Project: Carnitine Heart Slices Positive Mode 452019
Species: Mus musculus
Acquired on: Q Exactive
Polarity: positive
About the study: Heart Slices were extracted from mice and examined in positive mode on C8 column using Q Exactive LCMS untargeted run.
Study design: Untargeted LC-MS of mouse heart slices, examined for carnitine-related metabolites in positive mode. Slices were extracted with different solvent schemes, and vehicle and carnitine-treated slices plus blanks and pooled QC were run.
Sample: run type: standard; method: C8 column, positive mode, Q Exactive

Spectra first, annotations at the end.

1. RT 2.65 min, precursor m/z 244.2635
strong (>30%): 244.263 [C15H34NO+ (precursor)]
medium (5-30%): 57.071 [C4H9+] 62.061 [C2H8NO+] 71.086 [C5H11+] 85.102 [C6H13+]
weak (<5%): 55.055 56.965 58.074 67.055 69.070 [C5H9+] 79.055 81.070 [C6H9+] 83.086 86.105 92.053 93.070 95.086 107.086 173.058 226.180 226.253
2. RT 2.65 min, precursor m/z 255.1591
strong (>30%): 195.138 [C12H19O2+ (loss of C2H4O2)]
medium (5-30%): 55.055 [C4H7+] 57.071 [C4H9+] 67.055 [C5H7+] 69.070 [C5H9+] 81.070 [C6H9+] 83.086 [C6H11+] 93.070 [C7H9+] 95.086 [C7H11+] 107.086 [C8H11+] 109.101 [C8H13+] 111.081 [C7H11O+] 123.117 [C9H15+] 125.096 [C8H13O+] 135.081 [C9H11O+] 137.096 [C9H13O+] 139.075 [C8H11O2+] 149.132 [C11H17+] 151.148 [C11H19+] 167.143 [C11H19O+ (loss of C3H4O3)] 196.141 255.158 [C14H23O4+ (precursor)]
3. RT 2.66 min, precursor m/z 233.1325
strong (>30%): 91.055 [C7H7+] 105.070 [C8H9+] 233.132 [C18H17+ (precursor)]
medium (5-30%): 117.070 [C9H9+] 155.085 [C12H11+ (loss of C6H6)] 178.078 [C14H10+•] 191.085 [C15H11+ (loss of C3H6)] 203.085 [C16H11+ (loss of C2H6)] 204.093 [C16H12+•] 205.101 [C16H13+ (loss of C2H4)] 218.109 [C17H14+•]
weak (<5%): 79.055 92.058 106.074 115.054 [C9H7+] 129.070 [C10H9+] 141.070 [C11H9+ (loss of C7H8)] 179.084 192.091 206.104 217.101 [C17H13+ (loss of CH4)] 219.112
4. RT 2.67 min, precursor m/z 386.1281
strong (>30%): 229.108 [C12H13N4O+] 386.127 [C18H20N5O3S+ (precursor)]
medium (5-30%): 106.065 [C7H8N+] 108.045 [C6H6NO+] 156.011 [C6H6NO2S+] 157.048 215.092 230.115 231.124
weak (<5%): 67.055 81.070 92.050 [C6H6N+] 125.058 133.076 153.078 198.102 202.098 [C11H12N3O+] 214.082 232.126 245.103 293.070 320.151
5. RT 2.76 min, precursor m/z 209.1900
strong (>30%): 57.071 [C4H9+] 84.960 95.086 [C7H11+] 125.096 [C8H13O+ (loss of C6H12)] 135.117 [C10H15+ (loss of C4H10O)] 153.127 [C10H17O+ (loss of C4H8)] 209.190 [C14H25O+ (precursor)]
medium (5-30%): 55.055 [C4H7+] 67.055 [C5H7+] 69.070 [C5H9+] 79.055 [C6H7+] 81.070 [C6H9+] 83.086 [C6H11+] 85.102 [C6H13+] 91.055 [C7H7+] 93.070 [C7H9+] 97.065 [C6H9O+] 107.086 [C8H11+] 109.101 [C8H13+] 111.081 [C7H11O+ (loss of C7H14)] 117.960 121.101 [C9H13+ (loss of C5H12O)]
6. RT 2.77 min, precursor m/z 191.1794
strong (>30%): 107.086 [C8H11+ (loss of C6H12)] 121.101 [C9H13+ (loss of C5H10)] 135.117 [C10H15+ (loss of C4H8)] 191.179 [C14H23+ (precursor)]
medium (5-30%): 55.055 [C4H7+] 57.071 [C4H9+] 69.070 [C5H9+] 79.055 [C6H7+] 80.945 81.070 [C6H9+] 83.086 [C6H11+] 91.055 [C7H7+] 93.070 [C7H9+ (loss of C7H14)] 95.086 [C7H11+ (loss of C7H12)] 105.070 [C8H9+ (loss of C6H14)] 109.101 [C8H13+ (loss of C6H10)] 119.086 [C9H11+ (loss of C5H12)] 133.101 [C10H13+ (loss of C4H10)] 136.120 139.982 149.133 [C11H17+ (loss of C3H6)] 167.977
7. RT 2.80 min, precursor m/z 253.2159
strong (>30%): 55.055 [C4H7+] 57.071 [C4H9+] 67.055 [C5H7+] 69.070 [C5H9+] 81.070 [C6H9+] 83.086 [C6H11+] 95.086 [C7H11+] 97.101 [C7H13+] 107.086 [C8H11+] 109.101 [C8H13+] 121.101 [C9H13+] 135.117 [C10H15+] 141.091 [C8H13O2+] 195.138 [C12H19O2+ (loss of C4H10)] 253.216 [C16H29O2+ (precursor)]
medium (5-30%): 71.086 [C5H11+] 79.055 [C6H7+] 93.070 [C7H9+] 97.065 [C6H9O+] 119.085 [C9H11+] 127.075 [C7H11O2+] 197.153 [C12H21O2+ (loss of C4H8)]
8. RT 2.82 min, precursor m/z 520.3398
strong (>30%): 86.097 [C5H12N+] 104.107 [C5H14NO+] 184.073 [C5H15NO4P+]
medium (5-30%): 60.081 [C3H10N+] 67.055 [C5H7+] 81.070 [C6H9+] 125.000 [C2H6O4P+] 502.329 [C26H49NO6P+ (loss of H2O)] 520.339 [C26H51NO7P+ (precursor)]
weak (<5%): 57.071 69.071 71.074 79.055 84.081 85.029 87.100 91.055 95.086 98.985 105.111 185.077
9. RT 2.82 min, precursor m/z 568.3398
strong (>30%): 86.097 [C5H12N+] 104.107 [C5H14NO+] 184.073 [C5H15NO4P+]
medium (5-30%): 60.081 [C3H10N+] 71.074 98.985 [H4O4P+] 125.000 [C2H6O4P+] 185.077 568.340 [C30H51NO7P+ (precursor)]
weak (<5%): 57.071 67.055 71.086 81.070 85.029 [C4H5O2+] 87.100 91.054 95.086 313.274 385.273 425.326 426.330 566.345
10. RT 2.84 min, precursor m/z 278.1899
strong (>30%): 91.055 [C7H7+ benzyl/tropylium] 105.070 [C8H9+] 117.070 [C9H9+] 278.190 [C20H24N+ (precursor)]
medium (5-30%): 58.066 [C3H8N+ dimethyliminium] 84.081 [C5H10N+] 108.045 124.087 129.070 [C10H9+] 155.085 [C12H11+] 179.085 [C14H11+ (loss of C6H13N)] 191.085 [C15H11+ (loss of C5H13N)] 204.044 205.101 [C16H13+ (loss of C4H11N)] 218.109 [C17H14+•] 233.132 [C18H17+ (loss of C2H7N)] 234.135
weak (<5%): 92.050 156.011 178.077 203.086 204.093
11. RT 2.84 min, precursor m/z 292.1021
strong (>30%): 55.055 [C4H7+] 57.071 [C4H9+] 59.050 [C3H7O+] 60.045 [C2H6NO+] 67.055 [C5H7+] 69.071 [C5H9+] 79.055 [C6H7+] 81.070 [C6H9+] 91.055 [C7H7+] 93.070 [C7H9+] 95.049 [C6H7O+] 95.086 [C7H11+] 105.070 [C8H9+] 121.028 [C7H5O2+] 151.039 [C8H7O3+] 167.034 [C8H7O4+] 197.045 [C9H9O5+ (loss of C2H9NO3)] 233.134 274.092 [C11H16NO7+ (loss of H2O)] 292.102 [C11H18NO8+ (precursor)]
medium (5-30%): 107.086 [C8H11+] 232.081
12. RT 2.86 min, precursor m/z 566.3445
strong (>30%): 86.097 [C5H12N+] 184.073 [C5H15NO4P+]
medium (5-30%): 57.071 [C4H9+] 60.081 [C3H10N+] 71.086 [C5H11+] 85.029 [C4H5O2+] 98.984 [H4O4P+] 104.107 [C5H14NO+] 125.000 [C2H6O4P+] 425.326 [C25H45O5+] 426.330 566.342 [C27H53NO9P+ (precursor)]
weak (<5%): 67.055 [C5H7+] 69.071 71.073 81.070 [C6H9+] 85.102 95.086 155.010 185.077 341.304 423.309
13. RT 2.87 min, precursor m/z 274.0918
strong (>30%): 108.045 [C6H6NO+] 121.028 [C7H5O2+] 156.011 158.007 167.034 [C8H7O4+] 197.045 [C9H9O5+ (loss of C2H7NO2)] 274.092 [C11H16NO7+ (precursor)]
medium (5-30%): 57.071 [C4H9+] 60.045 [C2H6NO+] 65.039 [C5H5+] 67.055 [C5H7+] 68.050 [C4H6N+] 79.055 [C6H7+] 90.055 [C3H8NO2+] 92.050 [C6H6N+] 95.050 [C6H7O+] 110.060 [C6H8NO+] 150.055 [C8H8NO2+] 151.039 [C8H7O3+] 179.033 [C9H7O4+ (loss of C2H9NO3)] 196.060 [C9H10NO4+ (loss of C2H6O3)] 272.294
14. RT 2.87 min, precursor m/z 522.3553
strong (>30%): 86.097 [C5H12N+] 104.107 [C5H14NO+] 184.073 [C5H15NO4P+]
medium (5-30%): 60.081 [C3H10N+] 71.074 85.029 [C4H5O2+] 125.000 [C2H6O4P+] 522.355 [C26H53NO7P+ (precursor)]
weak (<5%): 55.055 57.071 67.055 69.070 81.070 87.100 95.086 98.984 [H4O4P+] 105.110 159.065 [C7H11O4+] 185.077 339.289 364.260 504.345
15. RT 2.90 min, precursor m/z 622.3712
strong (>30%): 86.097 [C5H12N+] 184.073 [C5H15NO4P+]
medium (5-30%): 60.081 [C3H10N+] 125.000 [C2H6O4P+]
weak (<5%): 57.071 67.055 71.074 81.070 98.984 [H4O4P+] 104.107 185.077
16. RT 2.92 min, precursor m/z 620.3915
strong (>30%): 86.097 [C5H12N+] 184.073 [C5H15NO4P+]
medium (5-30%): 60.081 [C3H10N+] 125.000 [C2H6O4P+]
weak (<5%): 71.074 98.984 104.107 185.077 479.334 620.392 [C31H59NO9P+ (precursor)]
17. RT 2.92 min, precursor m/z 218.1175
strong (>30%): 218.117 [C13H16NO2+ (precursor)]
medium (5-30%): 162.091 [C10H12NO+ (loss of C3H4O)] 190.122 [C12H16NO+ (loss of CO)]
weak (<5%): 56.966 57.071 [C4H9+] 69.070 79.055 [C6H7+] 81.070 [C6H9+] 91.055 [C7H7+] 95.086 107.086 127.050 133.101 [C10H13+ (loss of C3H3NO2)] 163.095 172.112 [C12H14N+ (loss of CH2O2)] 176.107 188.107 [C12H14NO+ (loss of CH2O)] 189.114 [C12H15NO+•] 190.086 [C11H12NO2+ (loss of C2H4)] 200.107 [C13H14NO+ (loss of H2O)] 203.085 216.103
18. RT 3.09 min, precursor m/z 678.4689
strong (>30%): 86.097 [C5H12N+] 184.073 [C5H15NO4P+]
medium (5-30%): 60.081 [C3H10N+] 125.000 [C2H6O4P+] 185.077
weak (<5%): 71.074 87.100 98.984 104.107
19. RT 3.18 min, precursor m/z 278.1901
strong (>30%): 91.055 [C7H7+] 105.070 [C8H9+] 117.070 [C9H9+] 233.132 278.190 [C20H24N+ (precursor)]
medium (5-30%): 84.081 [C5H10N+] 92.050 [C6H6N+] 108.045 124.087 129.070 [C10H9+] 155.085 [C12H11+] 156.011 191.085 [C15H11+ (loss of C5H13N)] 204.044 205.101 [C16H13+ (loss of C4H11N)] 218.109 [C17H14+•]
weak (<5%): 58.066 [C3H8N+] 178.077 [C14H10+•] 179.085 [C14H11+ (loss of C6H13N)] 203.085 204.092 234.136
20. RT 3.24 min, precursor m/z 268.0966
strong (>30%): 184.112 [C13H14N+ (loss of C3O3)] 268.096 [C16H14NO3+ (precursor)]
medium (5-30%): 212.107 [C14H14NO+ (loss of C2O2)]
weak (<5%): 57.071 67.055 69.070 81.070 [C6H9+] 93.070 95.086 136.062 185.115 196.112 213.110 240.101 251.200
21. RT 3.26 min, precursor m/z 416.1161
strong (>30%): 81.070 [C6H9+] 184.073 [C10H11NNaO+] 338.084 398.105 [C15H21NNaO10+ (loss of H2O)] 416.116 [C15H23NNaO11+ (precursor)]
medium (5-30%): 57.071 [C4H9+] 67.055 [C5H7+] 69.070 [C5H9+] 71.086 [C5H11+] 79.055 [C6H7+] 86.097 [C5H12N+] 93.070 [C7H9+] 95.086 [C7H11+] 107.086 [C8H11+] 109.101 [C8H13+] 119.086 [C9H11+] 178.049 196.060 [C9H10NO4+] 294.094 356.093 358.113 399.107
22. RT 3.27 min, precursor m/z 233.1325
strong (>30%): 91.055 [C7H7+] 233.132 [C18H17+ (precursor)]
medium (5-30%): 105.070 [C8H9+] 117.070 [C9H9+] 129.070 [C10H9+] 155.085 [C12H11+ (loss of C6H6)] 178.077 [C14H10+•] 191.085 [C15H11+ (loss of C3H6)] 203.086 [C16H11+ (loss of C2H6)] 204.093 205.101 [C16H13+ (loss of C2H4)] 218.109 [C17H14+•]
weak (<5%): 67.055 [C5H7+] 81.070 [C6H9+] 92.058 112.039 115.054 [C9H7+] 141.070 [C11H9+ (loss of C7H8)] 192.090 206.081 217.101 [C17H13+ (loss of CH4)] 219.112
23. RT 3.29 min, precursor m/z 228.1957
strong (>30%): 55.055 [C4H7+] 67.055 [C5H7+] 81.070 [C6H9+] 83.086 [C6H11+] 95.086 [C7H11+] 109.101 [C8H13+] 175.148 [C13H19+ (loss of 2 H2O + NH3)]
medium (5-30%): 57.071 [C4H9+] 69.070 [C5H9+] 79.055 [C6H7+] 93.070 [C7H9+] 97.065 [C6H9O+] 97.101 [C7H13+] 107.086 [C8H11+] 116.952 118.967 119.086 [C9H11+] 127.032 133.101 [C10H13+ (loss of C3H13NO2)] 163.965 193.158 [C13H21O+ (loss of H2O + NH3)] 228.197 [C13H26NO2+ (precursor)]
24. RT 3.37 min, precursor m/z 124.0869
strong (>30%): 124.087 [C6H10N3+ (precursor)]
medium (5-30%): 80.050 [C5H6N+ (loss of CH4N2)] 83.061 [C4H7N2+ (loss of C2H3N)] 96.045
weak (<5%): 56.050 78.034 [C5H4N+ (loss of CH6N2)] 81.045 [C4H5N2+ (loss of C2H5N)] 81.053 81.070 84.045 84.056 [C3H6N3+ (loss of C3H4)] 106.029 107.060 [C6H7N2+ (loss of NH3)] 122.071
25. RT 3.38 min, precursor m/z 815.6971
strong (>30%): 184.073 [C5H15NO4P+]
medium (5-30%): 60.081 [C3H10N+] 86.097 [C5H12N+] 125.000 [C2H6O4P+] 185.077
weak (<5%): 71.073 98.984 104.107

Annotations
1 (244.2635): Likely formula C15H33NO ([M+H]+, ion C15H34NO+).
Candidates for C15H33NO [M+H]+, with the chance of each: 2-(tridecan-2-ylamino)ethanol, CCCCCCCCCCCC(C)NCCO (15%) | none of these (85%)
2 (255.1591): The ion is C14H23O4+.
3 (233.1325): The ion is C18H17+. Possibly formed in the source.
4 (386.1281): Likely formula C18H19N5O3S ([M+H]+, ion C18H20N5O3S+).
Candidates for C18H19N5O3S [M+H]+, with the chance of each: COc1cc(NS(=O)(=O)c2ccc(N)cc2)nc(N(C)c2ccccc2)n1 (in silico) (10%) | none of these (90%)
5 (209.1900): The ion is C14H25O+.
6 (191.1794): The ion is C14H23+. Possibly formed in the source.
7 (253.2159): The ion is C16H29O2+.
8 (520.3398): Level 3: LPC 18:2 | C26H50NO7P | [M+H]+.
9 (568.3398): [M+H]+ of LPC 22:6, C30H50NO7P (rule-based lipid annotation).
10 (278.1899): Level 2: Amitriptyline | C20H23N | [M+H]+ | CN(C)CCC=C1c2ccccc2CCc2ccccc21
11 (292.1021): The ion is C11H18NO8+.
12 (566.3445): The ion is C27H53NO9P+.
13 (274.0918): Ion formula probably C11H16NO7+.
14 (522.3553): Fragments are those of a lysophosphatidylcholine. Mass fits LPC 18:1, C26H52NO7P, as [M+H]+.
15 (622.3712): The ion is C30H57NO10P+.
16 (620.3915): The ion is C31H59NO9P+.
17 (218.1175): The ion is C13H16NO2+.
18 (678.4689): The ion is C35H69NO9P+.
19 (278.1901): The ion is C20H24N+.
20 (268.0966): The ion is C16H14NO3+. Possibly formed in the source.
21 (416.1161): Best formula C15H23NO11 as [M+Na]+; not identified further.
22 (233.1325): The ion is C18H17+.
23 (228.1957): The ion is C13H26NO2+.
24 (124.0869): The ion is C6H10N3+.
25 (815.6971): Fragments are those of a sphingomyelin. Mass fits SM 42:1;O2, C47H95N2O6P, as [M+H]+.
